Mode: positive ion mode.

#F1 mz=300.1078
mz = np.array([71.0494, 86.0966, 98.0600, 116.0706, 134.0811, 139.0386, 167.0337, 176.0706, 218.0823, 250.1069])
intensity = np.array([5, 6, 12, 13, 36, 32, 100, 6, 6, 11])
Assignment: Ion formula C13H18NO7+; adduct and structure open. Confidence 0.99. tR 2.4 min.
Fragment ions: m/z 71.0494 C4H7O+ | m/z 86.0966 C5H12N+ | m/z 98.0600 C5H8NO+ | m/z 116.0706 C5H10NO2+ loss of C8H8O5 | m/z 134.0811 C5H12NO3+ loss of C8H6O4 | m/z 139.0386 C7H7O3+ loss of C6H11NO4 | m/z 167.0337 C8H7O4+ loss of C5H11NO3 | m/z 176.0706 C10H10NO2+ loss of C3H8O5

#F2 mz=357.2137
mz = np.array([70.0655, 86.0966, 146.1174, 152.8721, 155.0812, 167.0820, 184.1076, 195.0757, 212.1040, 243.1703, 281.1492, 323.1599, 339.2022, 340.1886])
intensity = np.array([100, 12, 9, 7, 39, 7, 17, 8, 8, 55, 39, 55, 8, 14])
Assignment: C16H29N4O5+; most likely C16H28N4O5 as [M+H]+. No structure assigned. Likely class: Carboxylic acids and derivatives. Confidence 1.00. tR 2.5 min.
Fragment ions: m/z 70.0655 C4H8N+ | m/z 86.0966 C5H12N+ | m/z 146.1174 C7H16NO2+ | m/z 155.0812 C7H11N2O2+ | m/z 167.0820 C8H11N2O2+ loss of C8H18N2O3 | m/z 184.1076 C8H14N3O2+ loss of C8H15NO3 | m/z 195.0757 C9H11N2O3+ loss of C7H18N2O2 | m/z 243.1703 C12H23N2O3+ loss of C4H6N2O2 | m/z 281.1492 C14H21N2O4+ loss of C2H8N2O | m/z 339.2022 C16H27N4O4+ loss of H2O
Possible structures for C16H28N4O5 [M+H]+ (probability): COC(=O)C(CC(C)C)NC(=O)C1CCCN1C(=O)C(N)CC(N)=O (in silico): 0.14 | CCC(C)C(NC(=O)C1CCCN1C(=O)C(N)CC(N)=O)C(=O)OC (in silico): 0.04 | none of these: 0.82

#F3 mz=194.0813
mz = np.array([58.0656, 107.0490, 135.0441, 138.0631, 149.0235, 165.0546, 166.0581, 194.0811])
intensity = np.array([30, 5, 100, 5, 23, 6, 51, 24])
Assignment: Ion formula C10H12NO3+; adduct and structure open. Confidence 0.99. tR 2.5 min.
Fragment ions: m/z 58.0656 C3H8N+ loss of C7H4O3 | m/z 107.0490 C7H7O+ loss of C3H5NO2 | m/z 135.0441 C8H7O2+ loss of C2H5NO | m/z 149.0235 C8H5O3+ loss of C2H7N | m/z 165.0546 C9H9O3+ loss of CH3N | m/z 194.0811 C10H12NO3+ precursor
Possible structures for C10H11NO3 [M+H]+ (probability): Phenylacetylglycine, O=C(O)CNC(=O)Cc1ccccc1: 0.21 | none of these: 0.79

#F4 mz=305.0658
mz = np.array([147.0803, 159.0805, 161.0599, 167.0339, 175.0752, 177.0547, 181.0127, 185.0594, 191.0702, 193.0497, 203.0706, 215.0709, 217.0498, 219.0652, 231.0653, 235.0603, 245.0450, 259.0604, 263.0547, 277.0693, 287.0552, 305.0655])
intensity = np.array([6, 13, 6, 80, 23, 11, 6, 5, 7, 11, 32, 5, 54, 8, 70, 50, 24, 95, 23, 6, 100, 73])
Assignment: Ion formula C15H13O7+; adduct and structure open. Confidence 1.00. tR 2.5 min.
Fragment ions: m/z 159.0805 C11H11O+ loss of C4H2O6 | m/z 161.0599 C10H9O2+ loss of C5H4O5 | m/z 167.0339 C8H7O4+ loss of C7H6O3 | m/z 175.0752 C11H11O2+ loss of C4H2O5 | m/z 177.0547 C10H9O3+ loss of C5H4O4 | m/z 181.0127 C8H5O5+ loss of C7H8O2 | m/z 185.0594 C12H9O2+ loss of C3H4O5 | m/z 191.0702 C11H11O3+ loss of C4H2O4 | m/z 193.0497 C10H9O4+ loss of C5H4O3 | m/z 203.0706 C12H11O3+ loss of C3H2O4 | m/z 215.0709 C13H11O3+ loss of C2H2O4 | m/z 217.0498 C12H9O4+ loss of C3H4O3 | m/z 219.0652 C12H11O4+ loss of C3H2O3 | m/z 231.0653 C13H11O4+ loss of C2H2O3 | m/z 235.0603 C12H11O5+ loss of C3H2O2 | m/z 245.0450 C13H9O5+ loss of C2H4O2 | m/z 259.0604 C14H11O5+ loss of CH2O2 | m/z 263.0547 C13H11O6+ loss of C2H2O | m/z 287.0552 C15H11O6+ loss of H2O | m/z 305.0655 C15H13O7+ precursor

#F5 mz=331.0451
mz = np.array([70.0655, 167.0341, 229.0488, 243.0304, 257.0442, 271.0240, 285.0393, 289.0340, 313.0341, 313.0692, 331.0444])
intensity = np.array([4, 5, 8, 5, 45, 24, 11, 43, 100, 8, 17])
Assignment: Ion formula C16H11O8+; adduct and structure open. Likely class: Anthracenes. Confidence 0.99. tR 2.5 min.
Fragment ions: m/z 167.0341 C8H7O4+ loss of C8H4O4 | m/z 229.0488 C13H9O4+ loss of C3H2O4 | m/z 257.0442 C14H9O5+ loss of C2H2O3 | m/z 285.0393 C15H9O6+ loss of CH2O2 | m/z 289.0340 C14H9O7+ loss of C2H2O | m/z 313.0341 C16H9O7+ loss of H2O | m/z 331.0444 C16H11O8+ precursor

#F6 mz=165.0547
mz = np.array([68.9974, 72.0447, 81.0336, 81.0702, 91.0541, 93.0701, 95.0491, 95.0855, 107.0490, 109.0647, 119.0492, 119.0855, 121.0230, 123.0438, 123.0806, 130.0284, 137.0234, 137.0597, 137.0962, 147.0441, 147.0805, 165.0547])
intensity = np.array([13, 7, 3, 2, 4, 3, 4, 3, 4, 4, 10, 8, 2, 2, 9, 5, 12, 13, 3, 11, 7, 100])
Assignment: Ion formula C9H9O3+; adduct and structure open. Confidence 1.00. tR 2.6 min.
Fragment ions: m/z 68.9974 C3HO2+ loss of C6H8O | m/z 81.0336 C5H5O+ loss of C4H4O2 | m/z 81.0702 C6H9+ loss of C3O3 | m/z 91.0541 C7H7+ loss of C2H2O3 | m/z 93.0701 C7H9+ loss of C2O3 | m/z 95.0491 C6H7O+ loss of C3H2O2 | m/z 107.0490 C7H7O+ loss of C2H2O2 | m/z 109.0647 C7H9O+ loss of C2O2 | m/z 119.0492 C8H7O+ loss of CH2O2 | m/z 123.0438 C7H7O2+ loss of C2H2O | m/z 137.0234 C7H5O3+ loss of C2H4 | m/z 137.0597 C8H9O2+ loss of CO | m/z 147.0441 C9H7O2+ loss of H2O | m/z 165.0547 C9H9O3+ precursor

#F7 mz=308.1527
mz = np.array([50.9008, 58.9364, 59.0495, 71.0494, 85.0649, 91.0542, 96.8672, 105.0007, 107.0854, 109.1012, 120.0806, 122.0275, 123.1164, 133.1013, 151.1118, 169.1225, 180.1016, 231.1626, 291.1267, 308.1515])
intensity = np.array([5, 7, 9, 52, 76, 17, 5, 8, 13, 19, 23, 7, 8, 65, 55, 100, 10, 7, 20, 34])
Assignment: Ion formula C13H26NO5S+; adduct and structure open. Likely class: Carboxylic acids and derivatives. Confidence 0.98. tR 2.6 min.
Fragment ions: m/z 59.0495 C3H7O+ | m/z 71.0494 C4H7O+ | m/z 85.0649 C5H9O+ | m/z 91.0542 C7H7+ | m/z 105.0007 C3H5O2S+ | m/z 107.0854 C8H11+ | m/z 109.1012 C8H13+ loss of C5H13NO5S | m/z 120.0806 C8H10N+ loss of C5H16O5S | m/z 122.0275 C3H8NO2S+ loss of C10H18O3 | m/z 123.1164 C9H15+ loss of C4H11NO5S | m/z 133.1013 C10H13+ loss of C3H13NO5S | m/z 151.1118 C10H15O+ loss of C3H11NO4S | m/z 169.1225 C10H17O2+ loss of C3H9NO3S | m/z 180.1016 C10H14NO2+ loss of C3H12O3S | m/z 291.1267 C13H23O5S+ loss of NH3 | m/z 308.1515 C13H26NO5S+ precursor

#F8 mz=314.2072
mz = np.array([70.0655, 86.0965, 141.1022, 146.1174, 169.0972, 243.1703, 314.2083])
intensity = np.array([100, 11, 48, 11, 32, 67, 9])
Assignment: C15H28N3O4+; most likely C15H27N3O4 as [M+H]+. No structure assigned. Likely class: Polypeptides. Confidence 0.99. tR 2.6 min.
Fragment ions: m/z 70.0655 C4H8N+ | m/z 86.0965 C5H12N+ | m/z 141.1022 C7H13N2O+ loss of C8H15NO3 | m/z 146.1174 C7H16NO2+ loss of C8H12N2O2 | m/z 169.0972 C8H13N2O2+ loss of C7H15NO2 | m/z 243.1703 C12H23N2O3+ loss of C3H5NO | m/z 314.2083 C15H28N3O4+ precursor

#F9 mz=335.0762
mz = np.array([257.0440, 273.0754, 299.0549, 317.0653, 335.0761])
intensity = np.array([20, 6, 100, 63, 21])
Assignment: C16H15O8+; most likely C16H14O8 as [M+H]+. No structure assigned. Confidence 0.96. tR 2.7 min.
Fragment ions: m/z 257.0440 C14H9O5+ loss of C2H6O3 | m/z 273.0754 C15H13O5+ loss of CH2O3 | m/z 299.0549 C16H11O6+ loss of 2 H2O | m/z 317.0653 C16H13O7+ loss of H2O | m/z 335.0761 C16H15O8+ precursor

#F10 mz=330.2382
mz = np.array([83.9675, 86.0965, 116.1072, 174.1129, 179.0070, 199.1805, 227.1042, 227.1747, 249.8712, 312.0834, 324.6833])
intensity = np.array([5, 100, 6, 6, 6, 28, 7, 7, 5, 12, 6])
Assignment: C16H32N3O4+; most likely C16H31N3O4 as [M+H]+. No structure assigned. Confidence 0.94. tR 2.8 min.
Fragment ions: m/z 86.0965 C5H12N+ | m/z 116.1072 C6H14NO+ | m/z 174.1129 C8H16NO3+ loss of C8H16N2O | m/z 199.1805 C11H23N2O+ loss of C5H9NO3 | m/z 227.1747 C12H23N2O2+ loss of C4H9NO2

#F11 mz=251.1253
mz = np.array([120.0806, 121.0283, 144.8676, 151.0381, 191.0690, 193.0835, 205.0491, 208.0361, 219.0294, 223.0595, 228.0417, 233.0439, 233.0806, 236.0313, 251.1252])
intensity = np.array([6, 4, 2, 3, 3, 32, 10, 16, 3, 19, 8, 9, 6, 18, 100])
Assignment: Unknown. tR 2.8 min.

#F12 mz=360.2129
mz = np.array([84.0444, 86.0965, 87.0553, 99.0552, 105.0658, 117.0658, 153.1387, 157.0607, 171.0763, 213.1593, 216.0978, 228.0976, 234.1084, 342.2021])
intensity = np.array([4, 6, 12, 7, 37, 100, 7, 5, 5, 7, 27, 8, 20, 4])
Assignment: C16H30N3O6+; most likely C16H29N3O6 as [M+H]+. No structure assigned. Likely class: Carboxylic acids and derivatives. Confidence 0.98. tR 2.8 min.
Fragment ions: m/z 84.0444 C4H6NO+ | m/z 86.0965 C5H12N+ | m/z 87.0553 C3H7N2O+ | m/z 99.0552 C4H7N2O+ | m/z 105.0658 C3H9N2O2+ | m/z 117.0658 C4H9N2O2+ | m/z 153.1387 C9H17N2+ | m/z 157.0607 C6H9N2O3+ | m/z 171.0763 C7H11N2O3+ loss of C9H19NO3 | m/z 213.1593 C11H21N2O2+ loss of C5H9NO4 | m/z 216.0978 C8H14N3O4+ loss of C8H16O2 | m/z 228.0976 C9H14N3O4+ loss of C7H16O2 | m/z 234.1084 C8H16N3O5+ loss of C8H14O | m/z 342.2021 C16H28N3O5+ loss of H2O

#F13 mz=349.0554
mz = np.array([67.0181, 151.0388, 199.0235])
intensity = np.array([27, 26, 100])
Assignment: C16H13O9+; most likely C16H12O9 as [M+H]+. No structure assigned. Confidence 0.93. tR 2.8 min.
Fragment ions: m/z 67.0181 C4H3O+ | m/z 151.0388 C8H7O3+ loss of C8H6O6 | m/z 199.0235 C8H7O6+ loss of C8H6O3

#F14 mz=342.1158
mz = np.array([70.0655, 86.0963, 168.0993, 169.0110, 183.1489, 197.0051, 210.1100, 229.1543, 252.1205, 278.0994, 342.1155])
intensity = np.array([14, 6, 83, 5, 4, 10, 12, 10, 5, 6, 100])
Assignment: C13H21NNaO8+; most likely C13H21NO8 as [M+Na]+. No structure assigned. Likely class: Carboxylic acids and derivatives. Confidence 0.98. tR 2.9 min.
Fragment ions: m/z 70.0655 C4H8N+ | m/z 86.0963 C5H12N+ | m/z 168.0993 C7H15NNaO2+ loss of C6H6O6 | m/z 169.0110 C5H6NaO5+ loss of C8H15NO3 | m/z 197.0051 C6H6NaO6+ loss of C7H15NO2 | m/z 210.1100 C9H17NNaO3+ loss of C4H4O5 | m/z 252.1205 C11H19NNaO4+ loss of C2H2O4 | m/z 278.0994 C12H17NNaO5+ loss of CH2O2 + H2O | m/z 342.1155 C13H21NNaO8+ precursor
Possible structures for C13H21NO8 [M+Na]+ (probability): COC(=O)C(CC(C)C)NC(=O)CC(O)(CC(=O)O)C(=O)O (in silico): 0.11 | none of these: 0.89

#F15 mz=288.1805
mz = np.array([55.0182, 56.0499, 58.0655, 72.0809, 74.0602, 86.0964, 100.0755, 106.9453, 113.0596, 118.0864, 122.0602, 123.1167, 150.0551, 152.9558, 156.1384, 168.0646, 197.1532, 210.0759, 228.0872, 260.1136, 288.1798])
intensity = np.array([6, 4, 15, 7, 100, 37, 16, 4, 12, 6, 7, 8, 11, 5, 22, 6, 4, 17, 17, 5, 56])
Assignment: C14H26NO5+; most likely C14H25NO5 as [M+H]+. No structure assigned. Confidence 0.91. tR 2.9 min.
Fragment ions: m/z 55.0182 C3H3O+ | m/z 56.0499 C3H6N+ | m/z 58.0655 C3H8N+ | m/z 72.0809 C4H10N+ | m/z 74.0602 C3H8NO+ | m/z 86.0964 C5H12N+ | m/z 100.0755 C5H10NO+ loss of C9H16O4 | m/z 113.0596 C6H9O2+ loss of C8H17NO3 | m/z 118.0864 C5H12NO2+ loss of C9H14O3 | m/z 122.0602 C7H8NO+ loss of C7H18O4 | m/z 123.1167 C9H15+ loss of C5H11NO5 | m/z 150.0551 C8H8NO2+ loss of C6H18O3 | m/z 156.1384 C9H18NO+ loss of C5H8O4 | m/z 197.1532 C12H21O2+ loss of C2H5NO3 | m/z 288.1798 C14H26NO5+ precursor
Possible structures for C14H25NO5 [M+H]+ (probability): COC(=O)CCC(=O)OC1CC(C)(C)N(O)C(C)(C)C1: 0.16 | CC1(C)CC(OC(=O)CCCC(=O)O)CC(C)(C)N1O (in silico): 0.11 | CC(CC(=O)O)C(=O)OC1CC(C)(C)N(O)C(C)(C)C1: 0.04 | none of these: 0.69

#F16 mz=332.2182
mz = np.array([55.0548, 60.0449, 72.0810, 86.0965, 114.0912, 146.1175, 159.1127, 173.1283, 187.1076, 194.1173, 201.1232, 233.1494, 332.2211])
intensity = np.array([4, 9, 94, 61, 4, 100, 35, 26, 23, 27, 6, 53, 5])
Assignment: C15H30N3O5+; most likely C15H29N3O5 as [M+H]+. No structure assigned. Confidence 0.93. tR 2.9 min.
Fragment ions: m/z 55.0548 C4H7+ | m/z 60.0449 C2H6NO+ | m/z 72.0810 C4H10N+ | m/z 86.0965 C5H12N+ | m/z 114.0912 C6H12NO+ | m/z 146.1175 C7H16NO2+ loss of C8H14N2O3 | m/z 159.1127 C7H15N2O2+ loss of C8H15NO3 | m/z 173.1283 C8H17N2O2+ loss of C7H13NO3 | m/z 187.1076 C8H15N2O3+ loss of C7H15NO2 | m/z 201.1232 C9H17N2O3+ loss of C6H13NO2 | m/z 233.1494 C10H21N2O4+ loss of C5H9NO | m/z 332.2211 C15H30N3O5+ precursor

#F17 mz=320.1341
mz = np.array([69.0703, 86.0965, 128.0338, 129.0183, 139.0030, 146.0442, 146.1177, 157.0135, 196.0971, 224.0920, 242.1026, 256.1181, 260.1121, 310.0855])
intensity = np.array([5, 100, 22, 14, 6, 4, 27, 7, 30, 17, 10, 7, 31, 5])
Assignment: Ion formula C13H22NO8+; adduct and structure open. Likely class: Carboxylic acids and derivatives. Confidence 1.00. tR 2.9 min.
Fragment ions: m/z 69.0703 C5H9+ | m/z 86.0965 C5H12N+ | m/z 128.0338 C5H6NO3+ loss of C8H16O5 | m/z 129.0183 C5H5O4+ loss of C8H17NO4 | m/z 146.0442 C5H8NO4+ loss of C8H14O4 | m/z 146.1177 C7H16NO2+ loss of C6H6O6 | m/z 157.0135 C6H5O5+ loss of C7H17NO3 | m/z 196.0971 C10H14NO3+ loss of C3H8O5 | m/z 224.0920 C11H14NO4+ loss of C2H8O4 | m/z 242.1026 C11H16NO5+ loss of C2H6O3 | m/z 256.1181 C12H18NO5+ loss of CH2O2 + H2O | m/z 260.1121 C11H18NO6+ loss of C2H4O2

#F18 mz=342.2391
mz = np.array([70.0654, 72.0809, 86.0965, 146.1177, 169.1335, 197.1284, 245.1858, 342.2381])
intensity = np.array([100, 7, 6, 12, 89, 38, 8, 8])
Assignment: C17H32N3O4+; most likely C17H31N3O4 as [M+H]+. No structure assigned. Confidence 0.99. tR 3.1 min.
Fragment ions: m/z 70.0654 C4H8N+ | m/z 72.0809 C4H10N+ | m/z 86.0965 C5H12N+ | m/z 146.1177 C7H16NO2+ loss of C10H16N2O2 | m/z 169.1335 C9H17N2O+ loss of C8H15NO3 | m/z 197.1284 C10H17N2O2+ loss of C7H15NO2 | m/z 245.1858 C12H25N2O3+ loss of C5H7NO | m/z 342.2381 C17H32N3O4+ precursor
Possible structures for C17H31N3O4 [M+H]+ (probability): COC(=O)C(CC(C)C)NC(=O)C(NC(=O)C1CCCN1)C(C)C (in silico): 0.13 | CCC(C)C(NC(=O)C(NC(=O)C1CCCN1)C(C)C)C(=O)OC (in silico): 0.11 | none of these: 0.76

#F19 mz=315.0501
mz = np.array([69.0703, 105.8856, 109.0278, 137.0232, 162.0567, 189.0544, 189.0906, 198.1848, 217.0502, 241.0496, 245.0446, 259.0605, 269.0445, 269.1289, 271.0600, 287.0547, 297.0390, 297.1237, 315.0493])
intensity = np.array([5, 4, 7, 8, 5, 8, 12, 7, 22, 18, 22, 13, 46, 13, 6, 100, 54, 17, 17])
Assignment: Ion formula C16H11O7+; adduct and structure open. Confidence 1.00. tR 3.2 min.
Fragment ions: m/z 109.0278 C6H5O2+ | m/z 137.0232 C7H5O3+ loss of C9H6O4 | m/z 217.0502 C12H9O4+ loss of C4H2O3 | m/z 241.0496 C14H9O4+ loss of C2H2O3 | m/z 245.0446 C13H9O5+ loss of C3H2O2 | m/z 259.0605 C14H11O5+ loss of C2O2 | m/z 269.0445 C15H9O5+ loss of CH2O2 | m/z 271.0600 C15H11O5+ loss of CO2 | m/z 287.0547 C15H11O6+ loss of CO | m/z 297.0390 C16H9O6+ loss of H2O | m/z 315.0493 C16H11O7+ precursor

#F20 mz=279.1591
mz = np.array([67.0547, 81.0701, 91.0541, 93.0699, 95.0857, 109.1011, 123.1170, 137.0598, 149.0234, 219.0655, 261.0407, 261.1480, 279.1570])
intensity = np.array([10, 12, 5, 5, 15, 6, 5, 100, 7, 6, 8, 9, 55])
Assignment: No confident match or formula. tR 3.2 min.

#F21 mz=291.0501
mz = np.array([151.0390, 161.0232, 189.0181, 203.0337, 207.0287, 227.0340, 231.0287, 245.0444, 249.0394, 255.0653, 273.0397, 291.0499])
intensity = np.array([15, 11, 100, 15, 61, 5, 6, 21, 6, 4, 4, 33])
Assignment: Ion formula C14H11O7+; adduct and structure open. Confidence 0.99. tR 3.2 min.
Fragment ions: m/z 151.0390 C8H7O3+ loss of C6H4O4 | m/z 161.0232 C9H5O3+ loss of C5H6O4 | m/z 203.0337 C11H7O4+ loss of C3H4O3 | m/z 207.0287 C10H7O5+ loss of C4H4O2 | m/z 227.0340 C13H7O4+ loss of CH2O2 + H2O | m/z 231.0287 C12H7O5+ loss of C2H4O2 | m/z 245.0444 C13H9O5+ loss of CH2O2 | m/z 249.0394 C12H9O6+ loss of C2H2O | m/z 273.0397 C14H9O6+ loss of H2O | m/z 291.0499 C14H11O7+ precursor

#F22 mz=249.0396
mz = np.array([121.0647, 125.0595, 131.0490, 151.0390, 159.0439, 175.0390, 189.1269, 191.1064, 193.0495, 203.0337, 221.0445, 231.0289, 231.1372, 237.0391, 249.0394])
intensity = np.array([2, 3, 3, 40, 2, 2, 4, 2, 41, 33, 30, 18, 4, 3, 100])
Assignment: Ion formula C12H9O6+; adduct and structure open. Confidence 1.00. tR 3.2 min.
Fragment ions: m/z 131.0490 C9H7O+ loss of C3H2O5 | m/z 151.0390 C8H7O3+ loss of C4H2O3 | m/z 159.0439 C10H7O2+ loss of C2H2O4 | m/z 175.0390 C10H7O3+ loss of C2H2O3 | m/z 193.0495 C10H9O4+ loss of C2O2 | m/z 203.0337 C11H7O4+ loss of CH2O2 | m/z 221.0445 C11H9O5+ loss of CO | m/z 231.0289 C12H7O5+ loss of H2O | m/z 249.0394 C12H9O6+ precursor

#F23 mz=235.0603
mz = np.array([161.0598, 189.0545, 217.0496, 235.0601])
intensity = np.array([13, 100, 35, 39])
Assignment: Ion formula C12H11O5+; adduct and structure open. Confidence 1.00. tR 3.3 min.
Fragment ions: m/z 161.0598 C10H9O2+ loss of C2H2O3 | m/z 189.0545 C11H9O3+ loss of CH2O2 | m/z 217.0496 C12H9O4+ loss of H2O | m/z 235.0601 C12H11O5+ precursor

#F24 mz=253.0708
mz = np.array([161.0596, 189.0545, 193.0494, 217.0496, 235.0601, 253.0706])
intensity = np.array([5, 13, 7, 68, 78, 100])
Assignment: C12H13O6+; most likely C12H12O6 as [M+H]+. No structure assigned. Confidence 0.98. tR 3.3 min.
Fragment ions: m/z 161.0596 C10H9O2+ loss of C2H4O4 | m/z 189.0545 C11H9O3+ loss of CH2O2 + H2O | m/z 193.0494 C10H9O4+ loss of C2H4O2 | m/z 217.0496 C12H9O4+ loss of 2 H2O | m/z 235.0601 C12H11O5+ loss of H2O | m/z 253.0706 C12H13O6+ precursor

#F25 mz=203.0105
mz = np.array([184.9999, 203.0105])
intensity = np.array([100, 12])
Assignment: Ion formula C9H8KO3+; adduct and structure open. This ion alone may not settle the call. Confidence 0.92. tR 3.4 min.
Fragment ions: m/z 184.9999 C9H6KO2+ loss of H2O | m/z 203.0105 C9H8KO3+ precursor

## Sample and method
Source given for the study: environmental samples
Instrument: Q Exactive
Study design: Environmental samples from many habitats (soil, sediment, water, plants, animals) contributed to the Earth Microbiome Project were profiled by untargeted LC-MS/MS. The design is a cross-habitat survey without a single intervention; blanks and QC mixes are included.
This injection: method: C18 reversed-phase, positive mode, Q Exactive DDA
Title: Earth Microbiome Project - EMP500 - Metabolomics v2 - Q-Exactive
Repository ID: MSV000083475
